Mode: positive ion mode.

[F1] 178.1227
88.0230;32
91.0547;142 [C7H7+]
98.9857;40
105.0713;9
119.0492;465 [C8H7O+]
119.0865;10
120.0541;39
121.0661;24
132.9609;11
132.9704;11
133.0659;15
137.9651;10
147.0441;79
154.9431;11
155.9767;66
161.0618;42
172.9547;58
174.9846;46
178.1224;999 [C11H16NO+ precursor]
Interpretation: Ion formula C11H16NO+; adduct and structure open. (p = 1.00). Eluted at 540 s.

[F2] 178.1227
88.0230;23
91.0546;131 [C7H7+]
98.9856;23
105.0713;21
113.9649;12
119.0493;478 [C8H7O+]
120.0540;44
121.0658;12
131.9757;11
133.0664;26
133.1024;10
147.0459;93
154.9438;23
155.9767;68
161.0616;30
172.9522;54
174.9849;53
178.1225;999 [C11H16NO+ precursor]
Interpretation: Ion formula C11H16NO+; adduct and structure open. (p = 1.00). Eluted at 534 s.

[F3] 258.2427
76.0763;999 [C3H10NO+]
81.0714;64
84.9608;86
112.8974;56
159.0906;60
197.8924;101
208.8858;90
215.9051;109
226.8958;93
236.8804;114
236.9238;64
240.2350;108
253.8856;245
254.8895;81
258.2453;226 [C15H32NO2+ precursor]
Interpretation: C15H32NO2+; most likely C15H31NO2 as [M+H]+. No structure assigned. Likely class: Fatty Acyls. (p = 0.96). Eluted at 512 s.
Structure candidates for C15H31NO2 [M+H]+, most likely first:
- Lauric isopropanolamide, CCCCCCCCCCCC(=O)NCC(C)O, p=9%
- N-(2-hydroxyethyl)-N-methyldodecanamide, CCCCCCCCCCCC(=O)N(C)CCO, p=3%
- not listed, p=88%

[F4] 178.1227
88.0230;21
91.0547;129 [C7H7+]
98.9855;26
105.0709;9
113.9651;17
119.0493;458 [C8H7O+]
120.0528;51
121.0663;16
131.9757;17
132.9708;19
147.0441;55
154.9435;15
155.9744;50
161.0617;25
172.9526;66
174.9851;29
178.1225;999 [C11H16NO+ precursor]
Interpretation: Ion formula C11H16NO+; adduct and structure open. (p = 1.00). Eluted at 524 s.

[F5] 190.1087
80.0501;160 [C5H6N+]
81.0453;49 [C4H5N2+]
83.0610;42 [C4H7N2+]
95.0609;57 [C5H7N2+]
104.0087;35
107.0607;194 [C6H7N2+]
108.0561;165 [C5H6N3+]
109.0764;113 [C6H9N2+]
110.0716;195 [C5H8N3+]
111.0795;105
112.0874;46 [C5H10N3+]
122.0715;102 [C6H8N3+]
124.0871;159 [C6H10N3+]
132.0556;37
133.0760;46 [C8H9N2+]
134.0711;56 [C7H8N3+]
136.0873;54 [C7H10N3+]
148.0743;36
148.0867;283 [C8H10N3+]
149.0821;999 [C7H9N4+]
150.0891;134
150.1025;111 [C8H12N3+]
151.0975;110 [C7H11N4+]
163.0974;95 [C8H11N4+]
167.0065;56
173.0821;114 [C9H9N4+]
175.0980;70
190.1087;388 [C9H12N5+ precursor]
Interpretation: Ion formula C9H12N5+; adduct and structure open. (p = 0.97). Eluted at 461 s.

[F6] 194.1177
82.9338;15
89.0602;68
93.0704;11
107.0494;38 [C7H7O+]
109.9590;17
113.9639;11
133.0862;20
135.0441;480 [C8H7O2+]
136.0474;49
138.0662;12
141.9704;33
142.9780;30
147.9569;10
149.9614;15
170.9731;67
172.9529;19
172.9777;13
188.9245;16
190.9626;10
194.1175;999 [C11H16NO2+ precursor]
Interpretation: Ion formula C11H16NO2+; adduct and structure open. (p = 0.99). Eluted at 514 s.

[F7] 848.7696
79.0553;50
81.0706;338 [C6H9+]
83.0862;346 [C6H11+]
85.1022;84
89.0608;298
90.9777;70
93.0710;90
95.0168;54
95.0860;450 [C7H11+]
97.1024;248
109.1025;230
121.1029;228
133.0867;56
135.1182;192
147.0483;58
205.8093;52
216.9253;73
363.9648;55
383.8825;62
498.8787;62
549.4882;717 [C35H65O4+]
550.4987;305
575.5029;999 [C37H67O4+]
576.5063;413
577.5158;913
578.5229;478
827.5574;65
840.2811;61
Interpretation: triacylglycerol; TG 50:2; C53H98O6; [M+NH4]+. Only the total of carbons and double bonds is known. Eluted at 464 s.

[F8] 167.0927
97.0764;22
109.0764;50 [C6H9N2+]
111.0919;33
122.0714;27
124.0871;126 [C6H10N3+]
125.0823;999 [C5H9N4+]
126.0858;60
126.1023;23
150.1025;66
167.0924;143 [C7H11N4O+ precursor]
Interpretation: C7H11N4O+; most likely C7H10N4O as [M+H]+. No structure assigned. Likely class: Organonitrogen compounds. (p = 0.95). Eluted at 460 s.
Structure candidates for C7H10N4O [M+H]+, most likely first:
- CC(=O)Nc1nc(C)nc(C)n1 (in silico), p=6%
- CC(=O)Nc1nnc(C)c(C)n1 (in silico), p=5%
- N-[6-(methylamino)pyrimidin-4-yl]acetamide, CNc1cc(NC(C)=O)ncn1, p=4%
- not listed, p=85%

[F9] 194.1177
82.9345;15
89.0602;86
107.0493;34 [C7H7O+]
109.9600;15
113.9641;20
131.9515;10
133.0874;19
135.0441;458 [C8H7O2+]
136.0475;46
138.0658;21
141.9702;38
142.9780;36
147.9579;11
149.9611;24
170.9730;77
172.9529;28
172.9794;18
188.9269;16
194.1175;999 [C11H16NO2+ precursor]
Interpretation: Ion formula C11H16NO2+; adduct and structure open. (p = 0.99). Eluted at 525 s.

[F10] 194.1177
82.9346;34
89.0602;140
107.0506;33
109.9600;31
113.9648;11
118.9556;19
119.9522;10
125.9648;11
126.9735;10
131.9526;28
131.9756;20
133.0876;35
135.0440;458 [C8H7O2+]
136.0476;46
138.0678;40
141.9703;102
142.9800;60
149.0608;10
149.0972;11
149.9613;34
156.9591;22
170.9728;174
172.9527;49
172.9795;24
188.9272;53
190.9652;20
194.1174;999 [C11H16NO2+ precursor]
Interpretation: Ion formula C11H16NO2+; adduct and structure open. (p = 0.90). Eluted at 509 s.

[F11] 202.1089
79.0297;44 [C4H3N2+]
81.0453;28
93.0452;52 [C5H5N2+]
95.0609;31
107.0608;29
110.0714;21
119.0607;29
120.0558;179 [C6H6N3+]
121.0643;36
122.0715;54 [C6H8N3+]
124.0871;26
134.0714;85 [C7H8N3+]
135.0661;54 [C6H7N4+]
136.0872;52 [C7H10N3+]
137.0821;25
142.1588;22
149.0818;25
160.0870;28
161.0821;999 [C8H9N4+]
162.0766;31
162.0873;104
162.1030;37
163.0975;48 [C8H11N4+]
175.0979;57 [C9H11N4+]
179.0927;109
187.0985;28
202.1087;331 [C10H12N5+ precursor]
Interpretation: Ion formula C10H12N5+; adduct and structure open. (p = 0.99). Eluted at 463 s.

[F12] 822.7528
81.0705;209 [C6H9+]
83.0860;162 [C6H11+]
85.1024;144
89.0607;39
95.0170;21
95.0859;285 [C7H11+]
97.1025;118
109.1016;177 [C8H13+]
121.1027;95
123.1178;85 [C9H15+]
134.0549;23
135.1184;54
137.1331;32
239.2406;119
341.0203;25
357.1721;25
360.8627;26
365.8463;25
419.7155;22
453.9531;28
523.4861;29
549.4877;999 [C35H65O4+]
550.4917;370
551.5023;389 [C35H67O4+]
552.5073;221
577.5276;39
Interpretation: triacylglycerol; TG 48:1; C51H96O6; [M+NH4]+. Sum composition; the individual chains are not resolved. Eluted at 462 s.

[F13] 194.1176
82.9347;16
89.0602;103
93.0712;12
107.0495;35 [C7H7O+]
109.9590;23
113.9651;20
131.9757;13
133.0860;27
135.0440;482 [C8H7O2+]
136.0476;44
138.0680;27
141.9703;49
142.9781;41
149.9634;22
156.9584;10
170.9730;94
172.9534;33
172.9799;19
188.9271;15
194.1175;999 [C11H16NO2+ precursor]
Interpretation: Ion formula C11H16NO2+; adduct and structure open. (p = 0.90). Eluted at 531 s.

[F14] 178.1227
91.0547;124 [C7H7+]
98.9857;16
119.0493;420 [C8H7O+]
120.0528;44
121.0664;19
131.9760;16
132.9607;11
132.9712;16
133.0665;22
133.1027;14
147.0440;55
150.9822;12
155.9747;38
161.0596;35
172.9525;42
174.9873;19
178.1225;999 [C11H16NO+ precursor]
Interpretation: Ion formula C11H16NO+; adduct and structure open. (p = 1.00). Eluted at 518 s.

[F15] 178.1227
88.0230;23
91.0547;113 [C7H7+]
98.9847;33
113.9650;10
119.0493;472 [C8H7O+]
120.0543;45
131.9751;13
132.9609;11
132.9711;23
133.0661;11
133.1022;11
147.0459;73
154.9429;10
155.9748;81
161.0596;37
172.9523;61
174.9850;33
178.1225;999 [C11H16NO+ precursor]
Interpretation: Ion formula C11H16NO+; adduct and structure open. (p = 1.00). Eluted at 529 s.

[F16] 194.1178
82.9338;12
89.0602;73
93.0703;13
107.0494;36 [C7H7O+]
109.9588;18
113.9640;14
133.0861;19
135.0441;486 [C8H7O2+]
136.0474;45
138.0665;20
141.9704;34
142.9781;29
149.9614;15
170.9731;68
172.9529;23
172.9770;10
188.9253;16
194.1176;999 [C11H16NO2+ precursor]
Interpretation: Ion formula C11H16NO2+; adduct and structure open. (p = 0.99). Eluted at 520 s.

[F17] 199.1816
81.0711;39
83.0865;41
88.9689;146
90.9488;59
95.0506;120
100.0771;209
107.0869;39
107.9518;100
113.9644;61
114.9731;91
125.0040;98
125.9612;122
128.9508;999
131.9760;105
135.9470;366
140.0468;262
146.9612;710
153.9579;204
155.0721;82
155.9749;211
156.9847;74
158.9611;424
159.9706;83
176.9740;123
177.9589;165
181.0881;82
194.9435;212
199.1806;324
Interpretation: Unassigned. Eluted at 530 s.

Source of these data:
Listed for the study as a whole: Homo sapiens, environmental samples
MS platform: Orbitrap (Q-Exactive)
Study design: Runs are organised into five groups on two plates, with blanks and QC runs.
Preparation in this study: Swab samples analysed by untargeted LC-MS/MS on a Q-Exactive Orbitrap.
Sample metadata: material: swab
Accession: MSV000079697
